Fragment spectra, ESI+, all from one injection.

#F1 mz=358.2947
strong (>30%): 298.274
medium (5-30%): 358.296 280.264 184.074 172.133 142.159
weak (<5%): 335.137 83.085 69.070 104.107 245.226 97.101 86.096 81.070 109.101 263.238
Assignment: Ion formula C20H40NO4+; adduct and structure open. Confidence 0.99. RT = 803 s.
Fragment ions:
  358.296: precursor
  298.274: C18H36NO2+ (C2H4O2 lost)
  280.264: C18H34NO+ (C2H6O3 lost)
  172.133: C9H18NO2+ (C11H22O2 lost)
  142.159: C9H20N+

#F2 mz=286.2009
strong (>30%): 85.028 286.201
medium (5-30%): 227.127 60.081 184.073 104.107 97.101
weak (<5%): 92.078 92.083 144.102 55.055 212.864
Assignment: CAR 8:1, C15H27NO4, [M+H]+; acylcarnitine by its class-specific fragments. RT = 679 s.
Fragment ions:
  286.201: precursor
  227.127: C12H19O4+ (C3H9N lost)
  104.107: C5H14NO+ (C10H14O3 lost)
  97.101: C7H13+ (C8H15NO4 lost)
  85.028: C4H5O2+
  60.081: C3H10N+

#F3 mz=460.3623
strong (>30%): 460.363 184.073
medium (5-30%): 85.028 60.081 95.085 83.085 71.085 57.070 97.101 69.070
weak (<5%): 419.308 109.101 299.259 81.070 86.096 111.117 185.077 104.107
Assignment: Fragments are those of a acylcarnitine. Mass fits CAR 18:0;O2, C25H49NO6, as [M+H]+. RT = 803 s.
Fragment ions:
  460.363: precursor
  299.259: C18H35O3+ (C7H15NO3 lost)
  184.073: C9H12O4+•
  111.117: C8H15+
  109.101: C8H13+
  104.107: C5H14NO+
  97.101: C7H13+
  95.085: C7H11+
  86.096: C5H12N+
  85.028: C4H5O2+
  83.085: C6H11+
  81.070: C6H9+
  71.085: C5H11+
  69.070: C5H9+
  60.081: C3H10N+
  57.070: C4H9+

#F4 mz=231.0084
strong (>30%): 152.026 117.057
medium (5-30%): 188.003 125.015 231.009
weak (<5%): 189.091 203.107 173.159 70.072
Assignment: Ion C9H9Cl2N2O+, likely [M+H]+ of C9H8Cl2N2O; structure open. Confidence 0.82. RT = 676 s.
Fragment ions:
  231.009: precursor
  188.003: C8H8Cl2N+ (HNCO lost)
  152.026: C8H7ClN+ (CH2ClNO lost)
  125.015: C7H6Cl+ (C2H3ClN2O lost)
  117.057: C8H7N+•

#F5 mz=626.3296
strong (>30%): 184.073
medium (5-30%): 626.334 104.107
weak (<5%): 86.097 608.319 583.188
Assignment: Ion formula C28H53NO12P+; adduct and structure open. Confidence 0.96. RT = 688 s.
Fragment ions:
  626.334: precursor
  184.073: C5H15NO4P+
  104.107: C5H14NO+

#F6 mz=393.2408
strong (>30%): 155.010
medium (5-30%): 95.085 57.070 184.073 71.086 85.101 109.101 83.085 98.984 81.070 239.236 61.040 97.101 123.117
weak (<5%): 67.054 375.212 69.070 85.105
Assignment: Ion formula C19H38O6P+; adduct and structure open. Class: Glycerophospholipids. Confidence 1.00. RT = 784 s.
Fragment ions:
  239.236: C16H31O+ (C3H7O5P lost)
  155.010: C3H8O5P+
  123.117: C9H15+
  109.101: C8H13+
  98.984: H4O4P+
  97.101: C7H13+
  95.085: C7H11+
  85.101: C6H13+
  83.085: C6H11+
  81.070: C6H9+
  71.086: C5H11+
  67.054: C5H7+
  57.070: C4H9+
Possible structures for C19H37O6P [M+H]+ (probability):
  CPA(16:0/0:0), CCCCCCCCCCCCCCCC(=O)OCC1COP(=O)(O)O1 0.30
  something else 0.70

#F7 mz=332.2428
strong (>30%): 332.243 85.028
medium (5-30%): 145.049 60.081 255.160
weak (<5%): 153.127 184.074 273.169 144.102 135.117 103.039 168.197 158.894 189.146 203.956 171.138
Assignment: Fragments are those of a acylcarnitine. Mass fits CAR 10:0;O, C17H33NO5, as [M+H]+. RT = 722 s.
Fragment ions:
  332.243: precursor
  273.169: C14H25O5+ (C3H9N lost)
  255.160: C14H23O4+ (C3H11NO lost)
  153.127: C10H17O+ (C7H17NO4 lost)
  145.049: C6H9O4+ (C11H25NO lost)
  144.102: C7H14NO2+ (C10H20O3 lost)
  135.117: C10H15+ (C7H19NO5 lost)
  85.028: C4H5O2+
  60.081: C3H10N+

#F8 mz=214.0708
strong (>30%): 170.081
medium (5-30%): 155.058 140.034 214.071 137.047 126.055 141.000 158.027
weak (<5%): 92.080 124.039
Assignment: Ion C9H12NO5+, likely [M+H]+ of C9H11NO5; structure open. Confidence 0.94. RT = 702 s.
Fragment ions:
  214.071: precursor
  170.081: C8H12NO3+ (CO2 lost)
  155.058: C7H9NO3+•
  140.034: C6H6NO3+ (C3H6O2 lost)
  126.055: C6H8NO2+ (C3H4O3 lost)

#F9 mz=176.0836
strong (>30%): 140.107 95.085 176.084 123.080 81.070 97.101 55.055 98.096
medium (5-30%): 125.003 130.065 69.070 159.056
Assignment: Ion formula C8H15ClNO+; adduct and structure open. Confidence 0.94. RT = 657 s.
Fragment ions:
  176.084: precursor
  159.056: C8H12ClO+ (NH3 lost)
  140.107: C8H14NO+ (HCl lost)
  98.096: C6H12N+ (C2H3ClO lost)
  97.101: C7H13+ (CH2ClNO lost)
  95.085: C7H11+ (CH4ClNO lost)
  81.070: C6H9+ (C2H6ClNO lost)
  69.070: C5H9+ (C3H6ClNO lost)
  55.055: C4H7+ (C4H8ClNO lost)

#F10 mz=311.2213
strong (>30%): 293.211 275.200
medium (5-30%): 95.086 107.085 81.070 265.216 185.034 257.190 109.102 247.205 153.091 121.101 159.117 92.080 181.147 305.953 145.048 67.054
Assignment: Ion formula C18H31O4+; adduct and structure open. Confidence 0.99. RT = 772 s.
Fragment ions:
  293.211: C18H29O3+ (H2O lost)
  275.200: C18H27O2+ (2 H2O lost)
  265.216: C17H29O2+ (CH2O2 lost)
  257.190: C18H25O+ (3 H2O lost)
  247.205: C17H27O+ (CH2O2 + H2O lost)
  159.117: C12H15+ (C6H16O4 lost)
  153.091: C9H13O2+ (C9H18O2 lost)
  121.101: C9H13+ (C9H18O4 lost)
  109.102: C8H13+
  107.085: C8H11+
  95.086: C7H11+
  81.070: C6H9+
  67.054: C5H7+

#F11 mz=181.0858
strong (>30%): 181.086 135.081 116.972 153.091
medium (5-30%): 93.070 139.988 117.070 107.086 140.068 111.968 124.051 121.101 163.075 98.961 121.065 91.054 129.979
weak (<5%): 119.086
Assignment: Ion formula C10H13O3+; adduct and structure open. Confidence 1.00. RT = 644 s.
Fragment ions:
  181.086: precursor
  163.075: C10H11O2+ (H2O lost)
  153.091: C9H13O2+ (CO lost)
  135.081: C9H11O+ (CH2O2 lost)
  124.051: C7H8O2+•
  121.065: C8H9O+ (C2H4O2 lost)
  119.086: C9H11+ (CH2O3 lost)
  117.070: C9H9+ (CH2O2 + H2O lost)
  107.086: C8H11+ (C2H2O3 lost)
  93.070: C7H9+ (C3H4O3 lost)
  91.054: C7H7+ (C3H6O3 lost)

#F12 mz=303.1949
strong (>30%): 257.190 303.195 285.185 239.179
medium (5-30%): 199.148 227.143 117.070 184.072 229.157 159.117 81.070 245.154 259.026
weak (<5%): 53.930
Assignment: Ion formula C19H27O3+; adduct and structure open. Confidence 1.00. RT = 683 s.
Fragment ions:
  303.195: precursor
  285.185: C19H25O2+ (H2O lost)
  257.190: C18H25O+ (CH2O2 lost)
  245.154: C16H21O2+ (C3H6O lost)
  239.179: C18H23+ (CH2O2 + H2O lost)
  227.143: C16H19O+ (C3H8O2 lost)
  199.148: C15H19+ (C4H8O3 lost)
  159.117: C12H15+ (C7H12O3 lost)
  117.070: C9H9+ (C10H18O3 lost)
  81.070: C6H9+

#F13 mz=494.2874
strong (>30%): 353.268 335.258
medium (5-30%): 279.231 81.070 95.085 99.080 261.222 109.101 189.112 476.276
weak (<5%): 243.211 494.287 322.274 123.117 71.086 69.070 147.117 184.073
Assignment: Ion formula C23H45NO8P+; adduct and structure open. Confidence 0.99. RT = 699 s.
Fragment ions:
  494.287: precursor
  476.276: C23H43NO7P+ (H2O lost)
  353.268: C21H37O4+ (C2H8NO4P lost)
  335.258: C21H35O3+ (C2H10NO5P lost)
  322.274: C20H36NO2+ (C3H9O6P lost)
  279.231: C18H31O2+
  261.222: C18H29O+
  243.211: C18H27+
  189.112: C9H17O4+
  123.117: C9H15+
  109.101: C8H13+
  99.080: C6H11O+
  95.085: C7H11+
  81.070: C6H9+
  71.086: C5H11+
  69.070: C5H9+

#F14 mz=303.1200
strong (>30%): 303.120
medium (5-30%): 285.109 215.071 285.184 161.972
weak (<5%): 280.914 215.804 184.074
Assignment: Ion formula C15H20NaO5+; adduct and structure open. Confidence 0.96. RT = 742 s.
Fragment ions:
  303.120: precursor
  285.109: C15H18NaO4+ (H2O lost)
  215.071: C13H11O3+ (C2H9NaO2 lost)

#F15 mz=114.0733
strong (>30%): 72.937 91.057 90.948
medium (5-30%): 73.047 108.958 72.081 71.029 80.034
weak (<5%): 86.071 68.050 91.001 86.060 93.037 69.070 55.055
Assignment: Not annotated. RT = 698 s

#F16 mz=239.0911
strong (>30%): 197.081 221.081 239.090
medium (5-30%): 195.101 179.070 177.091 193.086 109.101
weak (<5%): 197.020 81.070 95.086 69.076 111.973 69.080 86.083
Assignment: Ion C12H15O5+, likely [M+H]+ of C12H14O5; structure open. Confidence 0.72. RT = 674 s.
Fragment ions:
  239.090: precursor
  221.081: C12H13O4+ (H2O lost)
  197.081: C10H13O4+ (C2H2O lost)
  195.101: C11H15O3+ (CO2 lost)
  193.086: C11H13O3+ (CH2O2 lost)
  179.070: C10H11O3+ (C2H4O2 lost)
  177.091: C11H13O2+ (CH2O3 lost)
  109.101: C8H13+ (C4H2O5 lost)
  81.070: C6H9+ (C6H6O5 lost)

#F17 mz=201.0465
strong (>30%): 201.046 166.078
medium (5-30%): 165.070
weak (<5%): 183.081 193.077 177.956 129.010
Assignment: Ion formula C13H10Cl+; adduct and structure open. Class: Benzene and substituted derivatives. Confidence 1.00. RT = 650 s.
Fragment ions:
  201.046: precursor
  166.078: C13H10+•
  165.070: C13H9+ (HCl lost)

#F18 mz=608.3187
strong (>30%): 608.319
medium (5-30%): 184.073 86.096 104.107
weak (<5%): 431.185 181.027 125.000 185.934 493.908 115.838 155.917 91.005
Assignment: Ion formula C28H51NO11P+; adduct and structure open. This ion alone may not settle the call. Confidence 0.93. RT = 680 s.
Fragment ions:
  608.319: precursor
  184.073: C5H15NO4P+
  125.000: C2H6O4P+
  104.107: C5H14NO+
  86.096: C5H12N+

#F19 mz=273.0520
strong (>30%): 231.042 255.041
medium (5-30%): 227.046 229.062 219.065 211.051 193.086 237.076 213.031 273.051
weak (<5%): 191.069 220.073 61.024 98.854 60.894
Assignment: Ion formula C12H14ClO5+; adduct and structure open. Confidence 0.94. RT = 756 s.
Fragment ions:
  273.051: precursor
  255.041: C12H12ClO4+ (H2O lost)
  237.076: C12H13O5+ (HCl lost)
  231.042: C10H12ClO4+ (C2H2O lost)
  229.062: C11H14ClO3+ (CO2 lost)
  227.046: C11H12ClO3+ (CH2O2 lost)
  219.065: C12H11O4+ (H3ClO lost)
  213.031: C10H10ClO3+ (C2H4O2 lost)
  193.086: C11H13O3+ (CHClO2 lost)

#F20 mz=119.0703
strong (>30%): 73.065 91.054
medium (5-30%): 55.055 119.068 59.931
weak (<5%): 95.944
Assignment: Ion C5H11O3+, likely [M+H]+ of C5H10O3; structure open. Confidence 0.98. RT = 704 s.
Fragment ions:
  73.065: C4H9O+ (CH2O2 lost)
  55.055: C4H7+ (CH2O2 + H2O lost)
Possible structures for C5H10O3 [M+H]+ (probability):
  2-Hydroxy-3-methylbutyric acid, CC(C)C(O)C(=O)O 0.36
  CCCC(O)C(=O)O 0.15
  2-hydroxy-2-methylbutyric acid, CCC(C)(O)C(=O)O 0.08
  3-hydroxy-2,2-dimethylpropanoic acid, CC(C)(CO)C(=O)O 0.04
  something else 0.37

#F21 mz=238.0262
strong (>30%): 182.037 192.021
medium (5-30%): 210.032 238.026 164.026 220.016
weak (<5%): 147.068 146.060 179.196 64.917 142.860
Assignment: Ion C11H9ClNO3+, likely [M+H]+ of C11H8ClNO3; structure open. Confidence 0.92. RT = 731 s.
Fragment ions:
  238.026: precursor
  220.016: C11H7ClNO2+ (H2O lost)
  210.032: C10H9ClNO2+ (CO lost)
  192.021: C10H7ClNO+ (CH2O2 lost)
  182.037: C9H9ClNO+ (C2O2 lost)
  164.026: C9H7ClN+ (C2H2O3 lost)

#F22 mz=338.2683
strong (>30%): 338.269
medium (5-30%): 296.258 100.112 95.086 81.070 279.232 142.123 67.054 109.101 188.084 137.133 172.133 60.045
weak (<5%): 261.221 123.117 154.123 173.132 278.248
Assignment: Ion formula C20H36NO3+; adduct and structure open. Confidence 1.00. RT = 805 s.
Fragment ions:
  338.269: precursor
  296.258: C18H34NO2+ (C2H2O lost)
  279.232: C18H31O2+ (C2H5NO lost)
  278.248: C18H32NO+ (C2H4O2 lost)
  261.221: C18H29O+ (C2H7NO2 lost)
  173.132: C13H17+ (C7H19NO3 lost)
  172.133: C9H18NO2+ (C11H18O lost)
  154.123: C9H16NO+ (C11H20O2 lost)
  142.123: C8H16NO+ (C12H20O2 lost)
  137.133: C10H17+
  123.117: C9H15+
  109.101: C8H13+
  100.112: C6H14N+
  95.086: C7H11+
  81.070: C6H9+
  67.054: C5H7+
  60.045: C2H6NO+

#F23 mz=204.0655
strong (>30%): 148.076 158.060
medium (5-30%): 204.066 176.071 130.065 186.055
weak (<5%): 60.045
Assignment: Ion C11H10NO3+, likely [M+H]+ of C11H9NO3; structure open. Confidence 0.81. RT = 642 s.
Fragment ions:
  204.066: precursor
  186.055: C11H8NO2+ (H2O lost)
  176.071: C10H10NO2+ (CO lost)
  158.060: C10H8NO+ (CH2O2 lost)
  148.076: C9H10NO+ (C2O2 lost)
  130.065: C9H8N+ (C2H2O3 lost)
Possible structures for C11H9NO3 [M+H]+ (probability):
  Indole-3-pyrubate, O=C(O)C(=O)Cc1c[nH]c2ccccc12 0.18
  something else 0.82

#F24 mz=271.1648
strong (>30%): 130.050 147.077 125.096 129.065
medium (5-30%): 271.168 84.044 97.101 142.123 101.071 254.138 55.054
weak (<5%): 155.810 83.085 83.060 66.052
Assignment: Lipid FA 8:1 amide of glutamine (C13H22N2O4, [M+H]+), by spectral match. Compound class: N-acyl amide. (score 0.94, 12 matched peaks). RT = 665 s.
Fragment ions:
  271.168: precursor
  254.138: C13H20NO4+ (NH3 lost)
  147.077: C5H11N2O3+ (C8H12O lost)
  142.123: C8H16NO+ (C5H7NO3 lost)
  130.050: C5H8NO3+ (C8H15NO lost)
  129.065: C5H9N2O2+ (C8H14O2 lost)
  125.096: C8H13O+ (C5H10N2O3 lost)
  101.071: C4H9N2O+ (C9H14O3 lost)
  97.101: C7H13+ (C6H10N2O4 lost)
  84.044: C4H6NO+ (C9H17NO3 lost)
  83.085: C6H11+ (C7H12N2O4 lost)
  83.060: C4H7N2+ (C9H16O4 lost)
  55.054: C4H7+

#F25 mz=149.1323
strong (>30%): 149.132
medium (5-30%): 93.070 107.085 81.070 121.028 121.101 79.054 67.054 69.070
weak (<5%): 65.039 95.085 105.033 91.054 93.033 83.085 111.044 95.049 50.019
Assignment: Ion formula C11H17+; adduct and structure open. Confidence 1.00. RT = 793 s.
Fragment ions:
  149.132: precursor
  121.101: C9H13+ (C2H4 lost)
  107.085: C8H11+ (C3H6 lost)
  95.085: C7H11+ (C4H6 lost)
  93.070: C7H9+ (C4H8 lost)
  91.054: C7H7+ (C4H10 lost)
  83.085: C6H11+ (C5H6 lost)
  81.070: C6H9+ (C5H8 lost)
  79.054: C6H7+ (C5H10 lost)
  69.070: C5H9+ (C6H8 lost)
  67.054: C5H7+ (C6H10 lost)
  65.039: C5H5+ (C6H12 lost)

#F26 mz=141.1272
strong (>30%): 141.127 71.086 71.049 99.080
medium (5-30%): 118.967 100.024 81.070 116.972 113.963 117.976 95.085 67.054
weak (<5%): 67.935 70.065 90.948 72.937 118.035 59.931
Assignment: Ion formula C9H17O+; adduct and structure open. Confidence 0.99. RT = 777 s.
Fragment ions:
  141.127: precursor
  99.080: C6H11O+ (C3H6 lost)
  95.085: C7H11+ (C2H6O lost)
  81.070: C6H9+ (C3H8O lost)
  71.086: C5H11+ (C4H6O lost)
  71.049: C4H7O+ (C5H10 lost)
  67.054: C5H7+ (C4H10O lost)

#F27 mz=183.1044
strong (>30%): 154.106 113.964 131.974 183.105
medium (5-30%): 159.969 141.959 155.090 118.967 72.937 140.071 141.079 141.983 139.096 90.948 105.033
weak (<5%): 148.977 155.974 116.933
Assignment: No annotation. RT = 640 s

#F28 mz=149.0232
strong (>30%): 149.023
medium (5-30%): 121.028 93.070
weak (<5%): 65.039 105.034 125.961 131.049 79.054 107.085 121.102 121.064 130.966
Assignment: Ion formula C8H5O3+; adduct and structure open. Confidence 1.00. RT = 761 s.
Fragment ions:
  149.023: precursor
  121.028: C7H5O2+ (CO lost)
  105.034: C7H5O+ (CO2 lost)
  65.039: C5H5+ (C3O3 lost)

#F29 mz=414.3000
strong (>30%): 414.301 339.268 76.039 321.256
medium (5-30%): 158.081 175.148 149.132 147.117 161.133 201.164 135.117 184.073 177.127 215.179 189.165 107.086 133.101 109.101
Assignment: Glycoursodeoxycholic acid, CC(CCC(=O)NCC(=O)O)C1CCC2C3C(O)CC4CC(O)CCC4(C)C3CCC12C or a close isomer (C26H43NO5, [M+H-2H2O]+). Class: Steroids and steroid derivatives. Confidence 0.96. RT = 726 s.
Fragment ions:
  414.301: precursor
  339.268: C24H35O+ (C2H5NO2 lost)
  215.179: C16H23+ (C10H17NO3 lost)
  201.164: C15H21+
  189.165: C14H21+
  177.127: C12H17O+
  175.148: C13H19+
  161.133: C12H17+
  158.081: C7H12NO3+
  149.132: C11H17+
  147.117: C11H15+
  135.117: C10H15+
  133.101: C10H13+
  109.101: C8H13+
  107.086: C8H11+
  76.039: C2H6NO2+
Possible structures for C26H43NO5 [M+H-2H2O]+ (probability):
  Glycoursodeoxycholic acid, CC(CCC(=O)NCC(=O)O)C1CCC2C3C(O)CC4CC(O)CCC4(C)C3CCC12C 0.39
  glycodeoxycholic acid, CC(CCC(=O)NCC(=O)O)C1CCC2C3CCC4CC(O)CCC4(C)C3CC(O)C12C 0.03
  Glycohyodeoxycholic acid, CC(CCC(=O)NCC(=O)O)C1CCC2C3CC(O)C4CC(O)CCC4(C)C3CCC12C 0.03
  something else 0.55

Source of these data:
Source: Homo sapiens
Method: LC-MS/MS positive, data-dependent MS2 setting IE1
Material: plasma
Project: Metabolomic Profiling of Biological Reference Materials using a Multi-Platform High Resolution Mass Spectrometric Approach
